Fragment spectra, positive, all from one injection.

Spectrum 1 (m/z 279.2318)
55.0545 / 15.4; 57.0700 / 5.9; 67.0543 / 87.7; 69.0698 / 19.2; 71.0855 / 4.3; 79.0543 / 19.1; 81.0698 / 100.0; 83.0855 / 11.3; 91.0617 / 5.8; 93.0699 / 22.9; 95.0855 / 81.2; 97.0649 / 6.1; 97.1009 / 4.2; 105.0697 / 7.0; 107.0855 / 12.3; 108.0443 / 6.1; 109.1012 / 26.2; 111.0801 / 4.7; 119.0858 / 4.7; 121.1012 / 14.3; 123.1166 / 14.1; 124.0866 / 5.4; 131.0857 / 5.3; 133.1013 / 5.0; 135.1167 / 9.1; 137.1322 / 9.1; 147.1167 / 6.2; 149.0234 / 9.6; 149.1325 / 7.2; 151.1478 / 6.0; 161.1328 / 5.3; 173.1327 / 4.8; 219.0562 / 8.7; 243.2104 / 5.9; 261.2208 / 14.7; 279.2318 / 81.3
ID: Ion formula C18H31O2+; adduct and structure open. Class: Fatty Acyls. Estimated probability 1.00. RT 6.3 min.
Peaks:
- 55.0545 C4H7+
- 57.0700 C4H9+
- 67.0543 C5H7+
- 69.0698 C5H9+
- 71.0855 C5H11+
- 79.0543 C6H7+
- 81.0698 C6H9+ (loss of C12H22O2)
- 83.0855 C6H11+ (loss of C12H20O2)
- 93.0699 C7H9+ (loss of C11H22O2)
- 95.0855 C7H11+ (loss of C11H20O2)
- 97.0649 C6H9O+ (loss of C12H22O)
- 97.1009 C7H13+ (loss of C11H18O2)
- 105.0697 C8H9+ (loss of C10H22O2)
- 107.0855 C8H11+ (loss of C10H20O2)
- 109.1012 C8H13+ (loss of C10H18O2)
- 111.0801 C7H11O+ (loss of C11H20O)
- 119.0858 C9H11+ (loss of C9H20O2)
- 121.1012 C9H13+ (loss of C9H18O2)
- 123.1166 C9H15+ (loss of C9H16O2)
- 131.0857 C10H11+ (loss of C8H20O2)
- 133.1013 C10H13+ (loss of C8H18O2)
- 135.1167 C10H15+ (loss of C8H16O2)
- 137.1322 C10H17+ (loss of C8H14O2)
- 147.1167 C11H15+ (loss of C7H16O2)
- 149.1325 C11H17+ (loss of C7H14O2)
- 151.1478 C11H19+ (loss of C7H12O2)
- 161.1328 C12H17+ (loss of C6H14O2)
- 243.2104 C18H27+ (loss of 2 H2O)
- 261.2208 C18H29O+ (loss of H2O)
- 279.2318 precursor

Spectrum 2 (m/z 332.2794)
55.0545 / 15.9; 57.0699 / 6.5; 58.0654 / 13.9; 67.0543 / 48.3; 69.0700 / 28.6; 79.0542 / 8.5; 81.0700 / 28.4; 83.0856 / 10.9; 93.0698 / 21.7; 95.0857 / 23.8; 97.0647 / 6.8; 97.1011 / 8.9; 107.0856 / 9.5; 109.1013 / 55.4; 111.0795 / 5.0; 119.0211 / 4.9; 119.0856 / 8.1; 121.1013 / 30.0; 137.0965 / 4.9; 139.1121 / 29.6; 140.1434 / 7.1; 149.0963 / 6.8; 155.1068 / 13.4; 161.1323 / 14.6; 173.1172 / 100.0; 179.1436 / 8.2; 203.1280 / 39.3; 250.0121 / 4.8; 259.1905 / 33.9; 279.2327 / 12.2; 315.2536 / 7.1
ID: Ion formula C18H38NO4+; adduct and structure open. Class: Fatty Acyls. Estimated probability 1.00. RT 6.2 min.
Peaks:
- 55.0545 C4H7+
- 57.0699 C4H9+
- 67.0543 C5H7+
- 69.0700 C5H9+
- 79.0542 C6H7+
- 81.0700 C6H9+
- 83.0856 C6H11+
- 93.0698 C7H9+
- 95.0857 C7H11+
- 97.0647 C6H9O+
- 97.1011 C7H13+
- 107.0856 C8H11+
- 109.1013 C8H13+
- 111.0795 C7H11O+
- 119.0856 C9H11+
- 121.1013 C9H13+
- 137.0965 C9H13O+ (loss of C9H25NO3)
- 139.1121 C9H15O+ (loss of C9H23NO3)
- 149.0963 C10H13O+ (loss of C8H25NO3)
- 155.1068 C9H15O2+ (loss of C9H23NO2)
- 161.1323 C12H17+ (loss of C6H21NO4)
- 173.1172 C9H17O3+ (loss of C9H21NO)
- 179.1436 C12H19O+ (loss of C6H19NO3)
- 203.1280 C10H19O4+ (loss of C8H19N)
- 259.1905 C14H27O4+ (loss of C4H11N)
- 279.2327 C18H31O2+ (loss of 2 H2O + NH3)
- 315.2536 C18H35O4+ (loss of NH3)

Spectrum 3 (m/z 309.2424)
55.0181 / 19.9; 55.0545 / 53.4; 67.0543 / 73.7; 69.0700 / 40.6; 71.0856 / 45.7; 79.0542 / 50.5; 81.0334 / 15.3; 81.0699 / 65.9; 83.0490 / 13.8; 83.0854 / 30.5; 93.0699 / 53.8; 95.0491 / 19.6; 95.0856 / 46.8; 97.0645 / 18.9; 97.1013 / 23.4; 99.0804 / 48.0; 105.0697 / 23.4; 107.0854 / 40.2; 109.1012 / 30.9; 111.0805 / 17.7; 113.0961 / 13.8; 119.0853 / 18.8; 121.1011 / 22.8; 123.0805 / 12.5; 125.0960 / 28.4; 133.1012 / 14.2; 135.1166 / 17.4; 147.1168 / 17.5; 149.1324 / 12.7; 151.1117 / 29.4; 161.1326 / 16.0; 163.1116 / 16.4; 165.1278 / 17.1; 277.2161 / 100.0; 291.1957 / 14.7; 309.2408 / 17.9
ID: Ion formula C19H33O3+; adduct and structure open. Estimated probability 1.00. RT 6.3 min.
Peaks:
- 55.0181 C3H3O+
- 55.0545 C4H7+
- 67.0543 C5H7+
- 69.0700 C5H9+
- 71.0856 C5H11+
- 79.0542 C6H7+
- 81.0334 C5H5O+
- 81.0699 C6H9+
- 83.0490 C5H7O+
- 83.0854 C6H11+
- 93.0699 C7H9+
- 95.0491 C6H7O+
- 95.0856 C7H11+
- 97.0645 C6H9O+
- 97.1013 C7H13+
- 99.0804 C6H11O+
- 105.0697 C8H9+
- 107.0854 C8H11+
- 109.1012 C8H13+
- 111.0805 C7H11O+ (loss of C12H22O2)
- 113.0961 C7H13O+ (loss of C12H20O2)
- 119.0853 C9H11+ (loss of C10H22O3)
- 121.1011 C9H13+ (loss of C10H20O3)
- 123.0805 C8H11O+ (loss of C11H22O2)
- 125.0960 C8H13O+ (loss of C11H20O2)
- 133.1012 C10H13+ (loss of C9H20O3)
- 135.1166 C10H15+ (loss of C9H18O3)
- 147.1168 C11H15+ (loss of C8H18O3)
- 149.1324 C11H17+ (loss of C8H16O3)
- 151.1117 C10H15O+ (loss of C9H18O2)
- 161.1326 C12H17+ (loss of C7H16O3)
- 163.1116 C11H15O+ (loss of C8H18O2)
- 165.1278 C11H17O+ (loss of C8H16O2)
- 277.2161 C18H29O2+ (loss of CH4O)
- 309.2408 precursor

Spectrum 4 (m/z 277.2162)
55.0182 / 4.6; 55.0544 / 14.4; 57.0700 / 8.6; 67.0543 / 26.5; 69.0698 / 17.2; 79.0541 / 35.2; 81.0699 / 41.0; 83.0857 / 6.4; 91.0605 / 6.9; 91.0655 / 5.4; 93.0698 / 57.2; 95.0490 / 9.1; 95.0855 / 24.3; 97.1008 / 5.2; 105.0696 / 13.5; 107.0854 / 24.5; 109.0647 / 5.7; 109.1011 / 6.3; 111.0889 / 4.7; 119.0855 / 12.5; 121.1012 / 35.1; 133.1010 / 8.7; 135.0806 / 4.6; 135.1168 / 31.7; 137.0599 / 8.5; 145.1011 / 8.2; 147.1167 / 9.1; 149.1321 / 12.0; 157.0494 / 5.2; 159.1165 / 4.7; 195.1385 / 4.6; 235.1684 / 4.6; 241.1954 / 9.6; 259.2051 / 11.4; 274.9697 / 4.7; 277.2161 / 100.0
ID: Ion formula C18H29O2+; adduct and structure open. Class: Fatty Acyls. Estimated probability 1.00. RT 6.2 min.
Peaks:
- 55.0182 C3H3O+
- 55.0544 C4H7+
- 57.0700 C4H9+
- 67.0543 C5H7+
- 69.0698 C5H9+
- 79.0541 C6H7+ (loss of C12H22O2)
- 81.0699 C6H9+ (loss of C12H20O2)
- 83.0857 C6H11+ (loss of C12H18O2)
- 93.0698 C7H9+ (loss of C11H20O2)
- 95.0490 C6H7O+ (loss of C12H22O)
- 95.0855 C7H11+ (loss of C11H18O2)
- 97.1008 C7H13+ (loss of C11H16O2)
- 105.0696 C8H9+ (loss of C10H20O2)
- 107.0854 C8H11+ (loss of C10H18O2)
- 109.0647 C7H9O+ (loss of C11H20O)
- 109.1011 C8H13+ (loss of C10H16O2)
- 119.0855 C9H11+ (loss of C9H18O2)
- 121.1012 C9H13+ (loss of C9H16O2)
- 133.1010 C10H13+ (loss of C8H16O2)
- 135.0806 C9H11O+ (loss of C9H18O)
- 135.1168 C10H15+ (loss of C8H14O2)
- 137.0599 C8H9O2+ (loss of C10H20)
- 145.1011 C11H13+ (loss of C7H16O2)
- 147.1167 C11H15+ (loss of C7H14O2)
- 149.1321 C11H17+ (loss of C7H12O2)
- 159.1165 C12H15+ (loss of C6H14O2)
- 195.1385 C12H19O2+ (loss of C6H10)
- 235.1684 C15H23O2+ (loss of C3H6)
- 241.1954 C18H25+ (loss of 2 H2O)
- 259.2051 C18H27O+ (loss of H2O)
- 277.2161 precursor

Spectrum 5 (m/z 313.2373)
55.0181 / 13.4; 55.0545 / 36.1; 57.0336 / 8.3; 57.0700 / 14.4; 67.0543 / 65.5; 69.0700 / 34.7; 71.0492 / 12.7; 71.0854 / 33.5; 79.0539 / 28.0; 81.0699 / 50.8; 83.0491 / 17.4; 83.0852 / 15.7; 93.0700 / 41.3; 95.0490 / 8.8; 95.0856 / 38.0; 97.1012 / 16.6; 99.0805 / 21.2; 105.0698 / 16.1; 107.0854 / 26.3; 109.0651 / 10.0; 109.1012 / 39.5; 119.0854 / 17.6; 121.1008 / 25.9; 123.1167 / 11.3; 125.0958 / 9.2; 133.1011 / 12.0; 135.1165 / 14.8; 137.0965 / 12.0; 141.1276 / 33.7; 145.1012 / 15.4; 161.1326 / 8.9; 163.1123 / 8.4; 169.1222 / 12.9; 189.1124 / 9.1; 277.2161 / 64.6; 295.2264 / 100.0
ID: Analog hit: FA 18:3;O | [M+H]+ | delta +18.0106 | +H2O. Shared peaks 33, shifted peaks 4. Ion formula C18H33O4+. Most simply water added: a hydrated form, or a less dehydrated ion of the same compound, position undetermined. The formula is firmer than the structure. RT 6.2 min.
Peaks:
- 55.0545 C4H7+
- 57.0336 C3H5O+
- 57.0700 C4H9+
- 67.0543 C5H7+
- 69.0700 C5H9+
- 71.0492 C4H7O+
- 71.0854 C5H11+
- 79.0539 C6H7+
- 81.0699 C6H9+
- 83.0491 C5H7O+
- 83.0852 C6H11+
- 93.0700 C7H9+
- 95.0490 C6H7O+
- 95.0856 C7H11+
- 97.1012 C7H13+
- 99.0805 C6H11O+
- 105.0698 C8H9+
- 107.0854 C8H11+
- 109.0651 C7H9O+
- 109.1012 C8H13+
- 119.0854 C9H11+ (loss of C9H22O4)
- 121.1008 C9H13+ (loss of C9H20O4)
- 123.1167 C9H15+ (loss of C9H18O4)
- 125.0958 C8H13O+ (loss of C10H20O3)
- 133.1011 C10H13+ (loss of C8H20O4)
- 135.1165 C10H15+ (loss of C8H18O4)
- 137.0965 C9H13O+ (loss of C9H20O3)
- 141.1276 C9H17O+ (loss of C9H16O3)
- 145.1012 C11H13+ (loss of C7H20O4)
- 161.1326 C12H17+ (loss of C6H16O4)
- 163.1123 C11H15O+ (loss of C7H18O3)
- 169.1222 C10H17O2+ (loss of C8H16O2)
- 277.2161 C18H29O2+ (loss of 2 H2O)
- 295.2264 C18H31O3+ (loss of H2O)

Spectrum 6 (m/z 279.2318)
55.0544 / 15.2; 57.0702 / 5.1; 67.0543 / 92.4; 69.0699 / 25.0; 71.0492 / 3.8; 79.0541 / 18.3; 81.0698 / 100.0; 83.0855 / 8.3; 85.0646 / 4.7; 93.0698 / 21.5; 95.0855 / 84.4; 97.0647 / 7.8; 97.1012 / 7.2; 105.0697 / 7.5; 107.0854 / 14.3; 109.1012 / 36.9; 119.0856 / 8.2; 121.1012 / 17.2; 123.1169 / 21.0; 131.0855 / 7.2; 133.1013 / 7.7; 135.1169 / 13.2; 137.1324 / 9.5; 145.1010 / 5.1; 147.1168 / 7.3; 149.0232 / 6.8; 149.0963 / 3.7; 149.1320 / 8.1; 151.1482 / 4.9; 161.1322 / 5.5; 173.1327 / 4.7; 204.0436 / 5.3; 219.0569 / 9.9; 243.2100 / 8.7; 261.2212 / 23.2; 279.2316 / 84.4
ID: Ion formula C18H31O2+; adduct and structure open. Estimated probability 1.00. RT 6.2 min.
Peaks:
- 55.0544 C4H7+
- 57.0702 C4H9+
- 67.0543 C5H7+
- 69.0699 C5H9+
- 79.0541 C6H7+
- 81.0698 C6H9+ (loss of C12H22O2)
- 83.0855 C6H11+ (loss of C12H20O2)
- 85.0646 C5H9O+ (loss of C13H22O)
- 93.0698 C7H9+ (loss of C11H22O2)
- 95.0855 C7H11+ (loss of C11H20O2)
- 97.0647 C6H9O+ (loss of C12H22O)
- 97.1012 C7H13+ (loss of C11H18O2)
- 105.0697 C8H9+ (loss of C10H22O2)
- 107.0854 C8H11+ (loss of C10H20O2)
- 109.1012 C8H13+ (loss of C10H18O2)
- 119.0856 C9H11+ (loss of C9H20O2)
- 121.1012 C9H13+ (loss of C9H18O2)
- 123.1169 C9H15+ (loss of C9H16O2)
- 131.0855 C10H11+ (loss of C8H20O2)
- 133.1013 C10H13+ (loss of C8H18O2)
- 135.1169 C10H15+ (loss of C8H16O2)
- 137.1324 C10H17+ (loss of C8H14O2)
- 145.1010 C11H13+ (loss of C7H18O2)
- 147.1168 C11H15+ (loss of C7H16O2)
- 149.1320 C11H17+ (loss of C7H14O2)
- 151.1482 C11H19+ (loss of C7H12O2)
- 161.1322 C12H17+ (loss of C6H14O2)
- 243.2100 C18H27+ (loss of 2 H2O)
- 261.2212 C18H29O+ (loss of H2O)
- 279.2316 precursor

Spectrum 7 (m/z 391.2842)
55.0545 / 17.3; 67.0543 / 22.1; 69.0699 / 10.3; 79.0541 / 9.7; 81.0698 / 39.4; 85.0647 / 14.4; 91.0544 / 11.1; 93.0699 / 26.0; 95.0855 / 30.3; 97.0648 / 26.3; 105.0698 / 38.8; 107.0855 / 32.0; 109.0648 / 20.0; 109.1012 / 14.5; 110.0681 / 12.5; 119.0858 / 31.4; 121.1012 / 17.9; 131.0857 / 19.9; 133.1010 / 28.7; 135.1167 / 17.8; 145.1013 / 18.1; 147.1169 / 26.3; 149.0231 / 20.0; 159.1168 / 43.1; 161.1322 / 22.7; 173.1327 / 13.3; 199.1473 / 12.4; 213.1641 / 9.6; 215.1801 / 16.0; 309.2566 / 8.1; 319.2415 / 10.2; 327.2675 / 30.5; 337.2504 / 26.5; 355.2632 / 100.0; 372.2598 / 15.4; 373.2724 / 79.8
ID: Ion formula C24H39O4+; adduct and structure open. Class: Steroids and steroid derivatives. Estimated probability 1.00. RT 6.2 min.
Peaks:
- 55.0545 C4H7+
- 67.0543 C5H7+
- 69.0699 C5H9+
- 79.0541 C6H7+
- 81.0698 C6H9+
- 85.0647 C5H9O+
- 91.0544 C7H7+
- 93.0699 C7H9+
- 95.0855 C7H11+
- 97.0648 C6H9O+
- 105.0698 C8H9+
- 107.0855 C8H11+
- 109.0648 C7H9O+
- 109.1012 C8H13+
- 119.0858 C9H11+
- 121.1012 C9H13+
- 131.0857 C10H11+
- 133.1010 C10H13+
- 135.1167 C10H15+
- 145.1013 C11H13+
- 147.1169 C11H15+
- 149.0231 C8H5O3+
- 159.1168 C12H15+
- 161.1322 C12H17+
- 173.1327 C13H17+
- 199.1473 C15H19+ (loss of C9H20O4)
- 213.1641 C16H21+ (loss of C8H18O4)
- 215.1801 C16H23+ (loss of C8H16O4)
- 309.2566 C23H33+ (loss of CH6O4)
- 319.2415 C24H31+ (loss of H8O4)
- 327.2675 C23H35O+ (loss of CH2O2 + H2O)
- 355.2632 C24H35O2+ (loss of 2 H2O)
- 373.2724 C24H37O3+ (loss of H2O)

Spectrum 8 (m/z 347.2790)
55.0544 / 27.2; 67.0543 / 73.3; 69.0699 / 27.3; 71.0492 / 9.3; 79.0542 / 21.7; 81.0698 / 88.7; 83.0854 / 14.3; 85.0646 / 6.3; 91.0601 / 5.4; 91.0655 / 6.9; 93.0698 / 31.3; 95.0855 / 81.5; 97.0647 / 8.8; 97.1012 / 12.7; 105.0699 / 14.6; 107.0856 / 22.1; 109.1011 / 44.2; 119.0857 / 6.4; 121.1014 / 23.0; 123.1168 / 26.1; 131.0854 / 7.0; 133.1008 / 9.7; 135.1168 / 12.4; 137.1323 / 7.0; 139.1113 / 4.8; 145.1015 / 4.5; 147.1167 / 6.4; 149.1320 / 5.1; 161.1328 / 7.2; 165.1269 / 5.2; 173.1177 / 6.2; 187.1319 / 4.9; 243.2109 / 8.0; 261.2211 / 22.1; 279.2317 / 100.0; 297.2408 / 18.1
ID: Likely formula C19H38O5 ([M+H]+, ion C19H39O5+). Class: Fatty Acyls. Estimated probability 0.97. RT 6.3 min.
Structure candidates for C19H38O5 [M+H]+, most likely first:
- 0.30 methyl (9S,12S,13S)-9,12,13-trihydroxyoctadecanoate, CCCCCC(O)C(O)CCC(O)CCCCCCCC(=O)OC
- 0.05 methyl 9,10,13-trihydroxyoctadecanoate, CCCCCC(O)CCC(O)C(O)CCCCCCCC(=O)OC
- 0.03 methyl 9,10,12-trihydroxyoctadecanoate, CCCCCCC(O)CC(O)C(O)CCCCCCCC(=O)OC
- 0.03 CCCCCC(O)C(O)CC(O)CCCCCCCCC(=O)OC (in silico)
- 0.59 something else
Peaks:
- 55.0544 C4H7+
- 67.0543 C5H7+
- 69.0699 C5H9+
- 71.0492 C4H7O+
- 79.0542 C6H7+
- 81.0698 C6H9+
- 83.0854 C6H11+
- 85.0646 C5H9O+
- 93.0698 C7H9+
- 95.0855 C7H11+
- 97.0647 C6H9O+
- 97.1012 C7H13+
- 105.0699 C8H9+
- 107.0856 C8H11+
- 109.1011 C8H13+
- 119.0857 C9H11+
- 121.1014 C9H13+
- 123.1168 C9H15+
- 131.0854 C10H11+
- 133.1008 C10H13+
- 135.1168 C10H15+
- 137.1323 C10H17+
- 139.1113 C9H15O+
- 145.1015 C11H13+
- 147.1167 C11H15+
- 149.1320 C11H17+ (loss of C8H22O5)
- 161.1328 C12H17+ (loss of C7H22O5)
- 165.1269 C11H17O+ (loss of C8H22O4)
- 173.1177 C9H17O3+ (loss of C10H22O2)
- 187.1319 C10H19O3+ (loss of C9H20O2)
- 243.2109 C18H27+ (loss of CH12O5)
- 261.2211 C18H29O+ (loss of CH10O4)
- 279.2317 C18H31O2+ (loss of CH8O3)

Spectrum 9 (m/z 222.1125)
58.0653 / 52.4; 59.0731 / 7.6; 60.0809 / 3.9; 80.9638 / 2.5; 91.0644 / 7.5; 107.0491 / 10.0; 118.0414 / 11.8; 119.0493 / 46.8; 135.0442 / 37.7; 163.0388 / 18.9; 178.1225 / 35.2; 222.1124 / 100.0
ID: Ion formula C12H16NO3+; adduct and structure open. Estimated probability 1.00. RT 6.2 min.
Peaks:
- 58.0653 C3H8N+ (loss of C9H8O3)
- 60.0809 C3H10N+ (loss of C9H6O3)
- 107.0491 C7H7O+ (loss of C5H9NO2)
- 118.0414 C8H6O+•
- 119.0493 C8H7O+ (loss of C4H9NO2)
- 135.0442 C8H7O2+ (loss of C4H9NO)
- 163.0388 C9H7O3+ (loss of C3H9N)
- 178.1225 C11H16NO+ (loss of CO2)
- 222.1124 precursor

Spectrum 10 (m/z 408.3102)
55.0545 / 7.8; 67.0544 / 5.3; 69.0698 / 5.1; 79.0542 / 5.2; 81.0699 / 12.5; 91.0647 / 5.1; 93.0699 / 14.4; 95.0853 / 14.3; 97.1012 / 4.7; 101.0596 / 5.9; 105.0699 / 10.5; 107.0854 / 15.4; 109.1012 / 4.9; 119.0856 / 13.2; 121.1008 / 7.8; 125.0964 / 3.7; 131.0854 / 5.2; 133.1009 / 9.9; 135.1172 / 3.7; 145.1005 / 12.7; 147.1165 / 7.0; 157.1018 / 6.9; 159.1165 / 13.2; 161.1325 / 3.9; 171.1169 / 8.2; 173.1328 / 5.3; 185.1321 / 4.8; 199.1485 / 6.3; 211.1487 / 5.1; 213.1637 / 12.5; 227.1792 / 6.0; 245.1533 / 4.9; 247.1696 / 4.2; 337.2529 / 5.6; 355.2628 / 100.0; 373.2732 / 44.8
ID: Ion formula C24H42NO4+; adduct and structure open. Class: Steroids and steroid derivatives. Estimated probability 1.00. RT 6.2 min.
Structure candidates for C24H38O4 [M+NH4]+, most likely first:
- 0.37 Apocholic acid, CC(CCC(=O)O)C1CCC2=C3CCC4CC(O)CCC4(C)C3CC(O)C21C
- 0.07 7alpha-hydroxy-3-oxo-5beta-cholan-24-oate, CC(CCC(=O)O)C1CCC2C3C(O)CC4CC(=O)CCC4(C)C3CCC12C
- 0.56 something else
Peaks:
- 55.0545 C4H7+
- 67.0544 C5H7+
- 69.0698 C5H9+
- 79.0542 C6H7+
- 81.0699 C6H9+
- 93.0699 C7H9+
- 95.0853 C7H11+
- 97.1012 C7H13+
- 101.0596 C5H9O2+
- 105.0699 C8H9+
- 107.0854 C8H11+
- 109.1012 C8H13+
- 119.0856 C9H11+
- 121.1008 C9H13+
- 131.0854 C10H11+
- 133.1009 C10H13+
- 145.1005 C11H13+
- 147.1165 C11H15+
- 157.1018 C12H13+
- 159.1165 C12H15+
- 171.1169 C13H15+
- 173.1328 C13H17+
- 185.1321 C14H17+
- 199.1485 C15H19+
- 211.1487 C16H19+ (loss of C8H23NO4)
- 213.1637 C16H21+ (loss of C8H21NO4)
- 247.1696 C16H23O2+ (loss of C8H19NO2)
- 337.2529 C24H33O+ (loss of H9NO3)
- 355.2628 C24H35O2+ (loss of 2 H2O + NH3)
- 373.2732 C24H37O3+ (loss of H2O + NH3)

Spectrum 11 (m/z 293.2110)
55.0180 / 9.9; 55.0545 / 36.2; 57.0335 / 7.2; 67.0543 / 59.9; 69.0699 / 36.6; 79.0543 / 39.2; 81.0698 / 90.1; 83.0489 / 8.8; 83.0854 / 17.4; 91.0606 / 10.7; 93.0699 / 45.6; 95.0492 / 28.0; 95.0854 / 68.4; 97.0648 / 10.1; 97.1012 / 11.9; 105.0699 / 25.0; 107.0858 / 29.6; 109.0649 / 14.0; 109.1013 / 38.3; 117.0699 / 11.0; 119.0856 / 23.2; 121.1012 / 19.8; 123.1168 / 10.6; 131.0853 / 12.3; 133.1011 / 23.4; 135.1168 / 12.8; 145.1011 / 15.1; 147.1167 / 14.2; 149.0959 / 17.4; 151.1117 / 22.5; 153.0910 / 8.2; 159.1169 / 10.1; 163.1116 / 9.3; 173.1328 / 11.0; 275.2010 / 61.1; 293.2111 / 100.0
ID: Ion formula C18H29O3+; adduct and structure open. Class: Fatty Acyls. Possibly formed in the source. Estimated probability 1.00. RT 6.2 min.
Peaks:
- 55.0180 C3H3O+
- 55.0545 C4H7+
- 57.0335 C3H5O+
- 67.0543 C5H7+
- 69.0699 C5H9+
- 79.0543 C6H7+
- 81.0698 C6H9+
- 83.0489 C5H7O+
- 83.0854 C6H11+
- 93.0699 C7H9+
- 95.0492 C6H7O+ (loss of C12H22O2)
- 95.0854 C7H11+ (loss of C11H18O3)
- 97.0648 C6H9O+ (loss of C12H20O2)
- 97.1012 C7H13+ (loss of C11H16O3)
- 105.0699 C8H9+ (loss of C10H20O3)
- 107.0858 C8H11+ (loss of C10H18O3)
- 109.0649 C7H9O+ (loss of C11H20O2)
- 109.1013 C8H13+ (loss of C10H16O3)
- 117.0699 C9H9+ (loss of C9H20O3)
- 119.0856 C9H11+ (loss of C9H18O3)
- 121.1012 C9H13+ (loss of C9H16O3)
- 123.1168 C9H15+ (loss of C9H14O3)
- 131.0853 C10H11+ (loss of C8H18O3)
- 133.1011 C10H13+ (loss of C8H16O3)
- 135.1168 C10H15+ (loss of C8H14O3)
- 145.1011 C11H13+ (loss of C7H16O3)
- 147.1167 C11H15+ (loss of C7H14O3)
- 149.0959 C10H13O+ (loss of C8H16O2)
- 151.1117 C10H15O+ (loss of C8H14O2)
- 153.0910 C9H13O2+ (loss of C9H16O)
- 159.1169 C12H15+ (loss of C6H14O3)
- 163.1116 C11H15O+ (loss of C7H14O2)
- 173.1328 C13H17+ (loss of C5H12O3)
- 275.2010 C18H27O2+ (loss of H2O)
- 293.2111 precursor

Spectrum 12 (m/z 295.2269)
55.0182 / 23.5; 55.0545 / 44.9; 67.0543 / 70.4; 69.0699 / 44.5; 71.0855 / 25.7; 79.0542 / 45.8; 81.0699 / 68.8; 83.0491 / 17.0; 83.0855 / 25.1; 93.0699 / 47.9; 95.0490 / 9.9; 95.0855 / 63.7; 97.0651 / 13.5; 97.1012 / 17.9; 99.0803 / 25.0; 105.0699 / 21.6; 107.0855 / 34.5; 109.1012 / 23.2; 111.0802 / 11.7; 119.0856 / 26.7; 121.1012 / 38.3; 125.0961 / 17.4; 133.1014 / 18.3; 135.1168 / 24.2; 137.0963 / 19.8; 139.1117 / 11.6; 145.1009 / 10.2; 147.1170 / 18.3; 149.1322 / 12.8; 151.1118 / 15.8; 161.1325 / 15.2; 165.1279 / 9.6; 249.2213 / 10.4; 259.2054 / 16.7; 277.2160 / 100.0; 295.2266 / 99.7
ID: Ion formula C18H31O3+; adduct and structure open. Estimated probability 1.00. RT 6.2 min.
Peaks:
- 55.0182 C3H3O+
- 55.0545 C4H7+
- 67.0543 C5H7+
- 69.0699 C5H9+
- 71.0855 C5H11+
- 79.0542 C6H7+
- 81.0699 C6H9+
- 83.0491 C5H7O+
- 83.0855 C6H11+
- 93.0699 C7H9+
- 95.0490 C6H7O+
- 95.0855 C7H11+
- 97.0651 C6H9O+ (loss of C12H22O2)
- 97.1012 C7H13+ (loss of C11H18O3)
- 99.0803 C6H11O+ (loss of C12H20O2)
- 105.0699 C8H9+ (loss of C10H22O3)
- 107.0855 C8H11+ (loss of C10H20O3)
- 109.1012 C8H13+ (loss of C10H18O3)
- 111.0802 C7H11O+ (loss of C11H20O2)
- 119.0856 C9H11+ (loss of C9H20O3)
- 121.1012 C9H13+ (loss of C9H18O3)
- 125.0961 C8H13O+ (loss of C10H18O2)
- 133.1014 C10H13+ (loss of C8H18O3)
- 135.1168 C10H15+ (loss of C8H16O3)
- 137.0963 C9H13O+ (loss of C9H18O2)
- 139.1117 C9H15O+ (loss of C9H16O2)
- 145.1009 C11H13+ (loss of C7H18O3)
- 147.1170 C11H15+ (loss of C7H16O3)
- 149.1322 C11H17+ (loss of C7H14O3)
- 151.1118 C10H15O+ (loss of C8H16O2)
- 161.1325 C12H17+ (loss of C6H14O3)
- 165.1279 C11H17O+ (loss of C7H14O2)
- 249.2213 C17H29O+ (loss of CH2O2)
- 259.2054 C18H27O+ (loss of 2 H2O)
- 277.2160 C18H29O2+ (loss of H2O)
- 295.2266 precursor

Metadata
Species: Mus musculus
Acquired on: Q Exactive
Study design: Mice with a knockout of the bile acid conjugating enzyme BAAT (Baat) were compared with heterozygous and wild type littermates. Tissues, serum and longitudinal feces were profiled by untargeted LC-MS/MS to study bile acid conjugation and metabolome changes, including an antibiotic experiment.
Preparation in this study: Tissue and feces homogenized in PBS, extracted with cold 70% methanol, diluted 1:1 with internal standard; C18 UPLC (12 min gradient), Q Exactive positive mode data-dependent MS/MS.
Genotype: heterozygous Baat knockout
Material: feces
Extract: 70% methanol
Study: BAAT knockout mouse metabolome
Tags: Mouse, bile acid, BAAT
Accession: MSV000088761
